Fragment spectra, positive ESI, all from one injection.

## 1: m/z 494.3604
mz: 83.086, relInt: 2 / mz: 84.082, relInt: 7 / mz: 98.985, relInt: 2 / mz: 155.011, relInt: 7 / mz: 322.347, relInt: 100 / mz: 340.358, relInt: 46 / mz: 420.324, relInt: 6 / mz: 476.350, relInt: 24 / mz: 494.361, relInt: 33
C25H52NO6P, seen as [M+H]+: LPE O-20:1. Double-bond position and branching are not determined. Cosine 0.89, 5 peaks. Observed at 10.4 min.
Peak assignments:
- 494.361 precursor
- 340.358 C22H46NO+
- 322.347 C22H44N+
- 155.011 C3H8O5P+
- 84.082 C5H10N+

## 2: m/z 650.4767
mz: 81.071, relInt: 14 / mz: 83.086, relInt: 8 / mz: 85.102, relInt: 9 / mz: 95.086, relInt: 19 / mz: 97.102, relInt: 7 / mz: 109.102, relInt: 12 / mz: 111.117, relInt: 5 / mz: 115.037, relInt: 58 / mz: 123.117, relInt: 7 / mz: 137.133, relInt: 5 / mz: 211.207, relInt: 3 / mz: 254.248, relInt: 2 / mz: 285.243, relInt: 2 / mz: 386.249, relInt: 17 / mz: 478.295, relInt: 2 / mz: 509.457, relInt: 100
phosphatidylethanolamine; PE 29:0; C34H68NO8P; [M+H]+. Observed at 10.4 min.
Peak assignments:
- 509.457 C32H61O4+
- 137.133 C10H17+
- 123.117 C9H15+
- 111.117 C8H15+
- 109.102 C8H13+
- 97.102 C7H13+
- 95.086 C7H11+
- 85.102 C6H13+
- 83.086 C6H11+
- 81.071 C6H9+

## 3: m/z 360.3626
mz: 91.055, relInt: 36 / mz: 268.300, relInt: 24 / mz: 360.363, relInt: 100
[M]+ of C25H46N: Cetalkonium, CCCCCCCCCCCCCCCC[N+](C)(C)Cc1ccccc1, or an isomer much like it. (p = 0.97). Observed at 10.4 min.
Ranked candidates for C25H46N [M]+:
- Cetalkonium, CCCCCCCCCCCCCCCC[N+](C)(C)Cc1ccccc1: 0.97
- other: 0.03
Peak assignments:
- 360.363 precursor
- 268.300 C18H38N+
- 91.055 C7H7+

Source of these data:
Organism: Mus musculus
MS platform: Q Exactive
Extract: methanol-water (4:1)
Health: healthy
Material: feces
Method: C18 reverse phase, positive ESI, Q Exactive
Study: Mouse dietary study - iron supplementation and depletion
Keywords: Dietary study, iron, metals
